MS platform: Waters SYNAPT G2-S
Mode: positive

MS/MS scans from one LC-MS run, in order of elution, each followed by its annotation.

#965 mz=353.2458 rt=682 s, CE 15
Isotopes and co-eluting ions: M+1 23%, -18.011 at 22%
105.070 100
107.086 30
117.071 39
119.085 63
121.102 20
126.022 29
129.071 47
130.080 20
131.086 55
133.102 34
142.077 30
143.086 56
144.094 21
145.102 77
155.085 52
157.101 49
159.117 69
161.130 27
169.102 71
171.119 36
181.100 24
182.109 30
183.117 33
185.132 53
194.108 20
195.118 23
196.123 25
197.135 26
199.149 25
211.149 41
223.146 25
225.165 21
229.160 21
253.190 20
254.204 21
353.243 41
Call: The ion is C24H33O2+. (p = 0.95).
Fragment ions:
105.070 C8H9+
107.086 C8H11+
117.071 C9H9+
119.085 C9H11+
121.102 C9H13+
131.086 C10H11+
133.102 C10H13+
142.077 C11H10+•
143.086 C11H11+
144.094 C11H12+•
145.102 C11H13+
155.085 C12H11+
157.101 C12H13+
159.117 C12H15+
169.102 C13H13+
182.109 C14H14+•
183.117 C14H15+
185.132 C14H17+
195.118 C15H15+
199.149 C15H19+
211.149 C16H19+
225.165 C17H21+
229.160 C16H21O+
254.204 C19H26+•

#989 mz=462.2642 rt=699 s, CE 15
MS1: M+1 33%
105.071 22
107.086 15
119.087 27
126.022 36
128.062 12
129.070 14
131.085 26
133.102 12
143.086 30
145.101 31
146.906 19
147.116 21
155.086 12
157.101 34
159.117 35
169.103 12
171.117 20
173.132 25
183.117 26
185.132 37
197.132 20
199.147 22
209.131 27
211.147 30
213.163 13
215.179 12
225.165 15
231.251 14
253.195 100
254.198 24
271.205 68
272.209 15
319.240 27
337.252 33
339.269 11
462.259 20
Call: The ion is best explained as C26H40NO4S+.
Fragment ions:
105.071 C8H9+
107.086 C8H11+
119.087 C9H11+
126.022 C2H8NO3S+
128.062 C10H8+•
129.070 C10H9+
131.085 C10H11+
133.102 C10H13+
143.086 C11H11+
145.101 C11H13+
147.116 C11H15+
155.086 C12H11+
157.101 C12H13+
159.117 C12H15+
171.117 C13H15+
173.132 C13H17+
183.117 C14H15+
185.132 C14H17+
197.132 C15H17+
215.179 C16H23+
225.165 C17H21+
253.195 C19H25+
271.205 C19H27O+
337.252 C24H33O+
339.269 C24H35O+

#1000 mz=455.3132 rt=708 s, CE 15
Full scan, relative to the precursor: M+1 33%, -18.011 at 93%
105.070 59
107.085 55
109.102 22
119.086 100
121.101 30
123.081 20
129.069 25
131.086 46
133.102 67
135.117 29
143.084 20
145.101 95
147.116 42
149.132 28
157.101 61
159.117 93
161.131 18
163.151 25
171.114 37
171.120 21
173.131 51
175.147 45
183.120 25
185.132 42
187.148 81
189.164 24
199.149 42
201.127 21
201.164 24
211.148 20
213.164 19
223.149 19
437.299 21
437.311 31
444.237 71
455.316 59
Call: The ion is C29H43O4+. (p = 1.00).
Fragment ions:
105.070 C8H9+
107.085 C8H11+
109.102 C8H13+
119.086 C9H11+
121.101 C9H13+
123.081 C8H11O+
131.086 C10H11+
133.102 C10H13+
135.117 C10H15+
145.101 C11H13+
147.116 C11H15+
157.101 C12H13+
159.117 C12H15+
185.132 C14H17+
187.148 C14H19+
189.164 C14H21+
199.149 C15H19+
201.164 C15H21+
211.148 C16H19+
213.164 C16H21+
223.149 C17H19+
455.316 precursor

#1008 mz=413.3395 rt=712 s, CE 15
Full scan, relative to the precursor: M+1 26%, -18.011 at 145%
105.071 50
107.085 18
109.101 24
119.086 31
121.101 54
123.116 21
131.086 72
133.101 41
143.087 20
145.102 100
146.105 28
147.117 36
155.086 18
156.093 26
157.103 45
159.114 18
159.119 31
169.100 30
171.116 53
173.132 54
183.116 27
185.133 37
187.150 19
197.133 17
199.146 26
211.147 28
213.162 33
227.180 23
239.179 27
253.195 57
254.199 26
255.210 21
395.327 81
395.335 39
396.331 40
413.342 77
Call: The ion is C28H45O2+. Likely class: Steroids and steroid derivatives. (p = 1.00).
Fragment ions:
105.071 C8H9+
107.085 C8H11+
109.101 C8H13+
119.086 C9H11+
121.101 C9H13+
131.086 C10H11+
133.101 C10H13+
145.102 C11H13+
147.117 C11H15+
155.086 C12H11+
173.132 C13H17+
183.116 C14H15+
185.133 C14H17+
197.133 C15H17+
227.180 C17H23+
239.179 C18H23+
253.195 C19H25+
413.342 precursor

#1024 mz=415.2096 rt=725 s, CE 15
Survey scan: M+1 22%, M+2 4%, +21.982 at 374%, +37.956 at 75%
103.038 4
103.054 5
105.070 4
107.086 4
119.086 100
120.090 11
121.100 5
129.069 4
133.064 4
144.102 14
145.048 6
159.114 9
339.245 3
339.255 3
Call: The ion is C24H31O6+. (p = 0.90).
Fragment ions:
103.038 C4H7O3+
103.054 C8H7+
107.086 C8H11+
119.086 C9H11+
121.100 C9H13+
133.064 C9H9O+

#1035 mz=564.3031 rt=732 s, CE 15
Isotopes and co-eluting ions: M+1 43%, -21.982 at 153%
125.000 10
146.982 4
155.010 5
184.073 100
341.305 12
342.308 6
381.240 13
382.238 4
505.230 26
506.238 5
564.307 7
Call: The ion is C28H48NNaO7P+. Likely class: Glycerophospholipids. (p = 0.94).
Fragment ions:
146.982 C2H5NaO4P+
341.305 C21H41O3+
564.307 precursor

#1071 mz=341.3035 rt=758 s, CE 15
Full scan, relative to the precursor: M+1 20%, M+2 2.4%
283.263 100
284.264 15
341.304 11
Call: The ion is C21H41O3+. (p = 0.96).
Fragment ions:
283.263 C18H35O2+
341.304 precursor

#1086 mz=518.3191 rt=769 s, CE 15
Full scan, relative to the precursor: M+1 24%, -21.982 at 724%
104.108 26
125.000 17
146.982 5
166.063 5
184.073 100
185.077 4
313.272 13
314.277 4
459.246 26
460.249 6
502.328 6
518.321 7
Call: The ion is C24H50NNaO7P+. Likely class: Glycerophospholipids. (p = 1.00).
Fragment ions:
104.108 C5H14NO+
146.982 C2H5NaO4P+
518.321 precursor

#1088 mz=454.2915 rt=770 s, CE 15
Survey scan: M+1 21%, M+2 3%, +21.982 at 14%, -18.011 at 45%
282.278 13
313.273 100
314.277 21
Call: LPE 16:0, C21H44NO7P, [M+H]+; lysophosphatidylethanolamine by its class-specific fragments. Branching and the place of the chain on the backbone are not determined.
Fragment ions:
313.273 C19H37O3+

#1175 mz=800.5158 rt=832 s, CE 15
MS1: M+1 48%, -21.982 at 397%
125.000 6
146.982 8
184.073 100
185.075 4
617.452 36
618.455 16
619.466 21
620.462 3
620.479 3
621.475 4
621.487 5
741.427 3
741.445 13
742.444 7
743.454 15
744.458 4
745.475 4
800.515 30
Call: The ion is C44H76NNaO8P+. Likely class: Glycerophospholipids. (p = 0.98).
Fragment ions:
146.982 C2H5NaO4P+
741.445 C41H67NaO8P+
742.444 C40H66NNaO8P+
743.454 C40H67NNaO8P+•
800.515 precursor

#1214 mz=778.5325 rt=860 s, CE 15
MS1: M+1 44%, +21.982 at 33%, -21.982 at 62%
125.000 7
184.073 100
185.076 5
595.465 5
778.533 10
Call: Lipid: PC 36:6 (C44H76NO8P, [M+H]+). Sum composition; the individual chains are not resolved.
Fragment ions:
125.000 C2H6O4P+
184.073 C5H15NO4P+
778.533 precursor

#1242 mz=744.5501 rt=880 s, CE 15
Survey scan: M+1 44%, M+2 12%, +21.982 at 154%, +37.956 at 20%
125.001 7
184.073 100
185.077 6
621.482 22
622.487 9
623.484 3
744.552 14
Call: Likely formula C41H78NO8P ([M+H]+, ion C41H79NO8P+). Likely class: Glycerophospholipids. (p = 0.96).
Fragment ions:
125.001 C2H6O4P+
184.073 C5H15NO4P+
744.552 precursor

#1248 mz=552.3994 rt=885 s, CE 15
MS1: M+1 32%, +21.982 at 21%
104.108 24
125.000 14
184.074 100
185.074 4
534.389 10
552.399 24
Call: LPC 20:0, C28H58NO7P, [M+H]+; lysophosphatidylcholine by its class-specific fragments. The spectrum gives chain length, not branching or attachment site.
Fragment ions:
104.108 C5H14NO+
125.000 C2H6O4P+
184.074 C5H15NO4P+
552.399 precursor

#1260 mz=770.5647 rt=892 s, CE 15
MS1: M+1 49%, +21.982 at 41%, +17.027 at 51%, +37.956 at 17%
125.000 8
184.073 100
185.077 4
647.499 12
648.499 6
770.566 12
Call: The ion is C43H81NO8P+. Likely class: Glycerophospholipids. (p = 1.00).
Fragment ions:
125.000 C2H6O4P+
184.073 C5H15NO4P+
770.566 precursor

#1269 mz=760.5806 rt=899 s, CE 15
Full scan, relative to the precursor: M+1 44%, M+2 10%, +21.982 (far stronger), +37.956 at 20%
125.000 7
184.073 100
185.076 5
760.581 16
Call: Likely formula C42H82NO8P ([M+H]+, ion C42H83NO8P+). Likely class: Glycerophospholipids. (p = 0.96).
Fragment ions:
125.000 C2H6O4P+
184.073 C5H15NO4P+
760.581 precursor

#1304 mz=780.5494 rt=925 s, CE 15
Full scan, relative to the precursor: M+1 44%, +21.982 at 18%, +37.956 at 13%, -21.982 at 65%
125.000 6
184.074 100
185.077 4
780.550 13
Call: The ion is C42H80NNaO8P+. Likely class: Glycerophospholipids. Another ion of the same compound would help confirm this. (p = 0.97)
